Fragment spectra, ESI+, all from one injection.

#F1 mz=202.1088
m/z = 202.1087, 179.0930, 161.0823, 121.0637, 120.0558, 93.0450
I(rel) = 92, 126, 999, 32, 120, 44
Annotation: Ion formula C10H12N5+; adduct and structure open. RT = 845 s.
Peak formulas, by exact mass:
93.0450 C5H5N2+
120.0558 C6H6N3+ (loss of C4H6N2)
161.0823 C8H9N4+ (loss of C2H3N)
202.1087 C10H12N5+ precursor

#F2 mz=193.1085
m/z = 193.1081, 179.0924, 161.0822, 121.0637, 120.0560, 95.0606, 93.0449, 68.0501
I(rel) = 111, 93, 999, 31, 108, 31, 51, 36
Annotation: Ion C9H13N4O+, likely [M+H]+ of C9H12N4O; structure open. RT = 845 s.
Peak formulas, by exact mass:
93.0449 C5H5N2+
120.0560 C6H6N3+ (loss of C3H7NO)
161.0822 C8H9N4+ (loss of CH4O)
179.0924 C8H11N4O+ (loss of CH2)
193.1081 C9H13N4O+ precursor

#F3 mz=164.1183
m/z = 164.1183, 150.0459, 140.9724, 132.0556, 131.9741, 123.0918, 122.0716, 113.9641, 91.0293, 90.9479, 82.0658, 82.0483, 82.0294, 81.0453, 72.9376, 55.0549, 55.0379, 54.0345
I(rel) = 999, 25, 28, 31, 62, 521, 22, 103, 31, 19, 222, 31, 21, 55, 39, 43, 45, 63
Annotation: Ion formula C9H14N3+; adduct and structure open. RT = 848 s.
Peak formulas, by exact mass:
54.0345 C3H4N+
55.0549 C4H7+
81.0453 C4H5N2+ (loss of C5H9N)
82.0658 C5H8N+ (loss of C4H6N2)
91.0293 C5H3N2+ (loss of C4H11N)
122.0716 C6H8N3+ (loss of C3H6)
123.0918 C7H11N2+ (loss of C2H3N)
164.1183 C9H14N3+ precursor

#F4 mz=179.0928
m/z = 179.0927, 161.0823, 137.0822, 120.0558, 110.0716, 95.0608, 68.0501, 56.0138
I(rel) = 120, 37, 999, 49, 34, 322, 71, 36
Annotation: Ion formula C8H11N4O+; adduct and structure open. RT = 850 s.
Peak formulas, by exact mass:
68.0501 C4H6N+
95.0608 C5H7N2+ (loss of C3H4N2O)
120.0558 C6H6N3+ (loss of C2H5NO)
137.0822 C6H9N4+ (loss of C2H2O)
179.0927 C8H11N4O+ precursor

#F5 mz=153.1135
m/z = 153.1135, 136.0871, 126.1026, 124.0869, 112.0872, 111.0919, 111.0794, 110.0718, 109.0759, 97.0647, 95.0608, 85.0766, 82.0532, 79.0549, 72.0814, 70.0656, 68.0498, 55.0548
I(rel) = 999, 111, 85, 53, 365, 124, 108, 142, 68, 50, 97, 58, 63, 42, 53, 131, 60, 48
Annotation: Ion formula C7H13N4+; adduct and structure open. RT = 855 s.
Peak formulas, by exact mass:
55.0548 C4H7+ (loss of C3H6N4)
68.0498 C4H6N+ (loss of C3H7N3)
70.0656 C4H8N+ (loss of C3H5N3)
72.0814 C4H10N+ (loss of C3H3N3)
85.0766 C4H9N2+ (loss of C3H4N2)
95.0608 C5H7N2+ (loss of C2H6N2)
109.0759 C6H9N2+ (loss of CH4N2)
110.0718 C5H8N3+ (loss of C2H5N)
111.0919 C6H11N2+ (loss of CH2N2)
112.0872 C5H10N3+ (loss of C2H3N)
124.0869 C6H10N3+ (loss of CH3N)
126.1026 C6H12N3+ (loss of HCN)
136.0871 C7H10N3+ (loss of NH3)
153.1135 C7H13N4+ precursor

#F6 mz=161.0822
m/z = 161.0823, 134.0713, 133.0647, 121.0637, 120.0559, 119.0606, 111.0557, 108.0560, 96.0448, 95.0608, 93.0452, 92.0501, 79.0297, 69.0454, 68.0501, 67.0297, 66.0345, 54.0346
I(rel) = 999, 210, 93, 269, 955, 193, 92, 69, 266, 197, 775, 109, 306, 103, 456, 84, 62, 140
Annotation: Ion formula C8H9N4+; adduct and structure open. RT = 856 s.
Peak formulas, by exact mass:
54.0346 C3H4N+
66.0345 C4H4N+ (loss of C4H5N3)
67.0297 C3H3N2+ (loss of C5H6N2)
68.0501 C4H6N+ (loss of C4H3N3)
69.0454 C3H5N2+ (loss of C5H4N2)
79.0297 C4H3N2+ (loss of C4H6N2)
92.0501 C6H6N+ (loss of C2H3N3)
93.0452 C5H5N2+ (loss of C3H4N2)
95.0608 C5H7N2+ (loss of C3H2N2)
108.0560 C5H6N3+ (loss of C3H3N)
119.0606 C7H7N2+ (loss of CH2N2)
120.0559 C6H6N3+ (loss of C2H3N)
121.0637 C6H7N3+•
134.0713 C7H8N3+ (loss of HCN)
161.0823 C8H9N4+ precursor

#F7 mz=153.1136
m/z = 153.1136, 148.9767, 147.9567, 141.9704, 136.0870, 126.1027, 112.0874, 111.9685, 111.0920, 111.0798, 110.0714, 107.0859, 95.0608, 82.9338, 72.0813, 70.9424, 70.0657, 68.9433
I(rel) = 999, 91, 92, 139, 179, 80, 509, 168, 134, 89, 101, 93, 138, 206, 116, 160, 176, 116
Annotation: Ion formula C7H13N4+; adduct and structure open. RT = 879 s.
Peak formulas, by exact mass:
70.0657 C4H8N+ (loss of C3H5N3)
72.0813 C4H10N+ (loss of C3H3N3)
95.0608 C5H7N2+ (loss of C2H6N2)
110.0714 C5H8N3+ (loss of C2H5N)
111.0920 C6H11N2+ (loss of CH2N2)
112.0874 C5H10N3+ (loss of C2H3N)
126.1027 C6H12N3+ (loss of HCN)
136.0870 C7H10N3+ (loss of NH3)
153.1136 C7H13N4+ precursor

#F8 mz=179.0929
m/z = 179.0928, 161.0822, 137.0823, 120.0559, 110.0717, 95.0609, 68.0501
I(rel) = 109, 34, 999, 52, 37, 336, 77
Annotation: Ion formula C8H11N4O+; adduct and structure open. RT = 880 s.
Peak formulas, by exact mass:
68.0501 C4H6N+
95.0609 C5H7N2+ (loss of C3H4N2O)
120.0559 C6H6N3+ (loss of C2H5NO)
137.0823 C6H9N4+ (loss of C2H2O)
179.0928 C8H11N4O+ precursor

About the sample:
Mass spectrometer: Q Exactive HF
Preparation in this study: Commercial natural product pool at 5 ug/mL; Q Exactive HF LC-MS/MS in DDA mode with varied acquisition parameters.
Sample metadata: material: commercial natural products pool; dose: 5 ug/mL; method: DDA, microscans 2
Data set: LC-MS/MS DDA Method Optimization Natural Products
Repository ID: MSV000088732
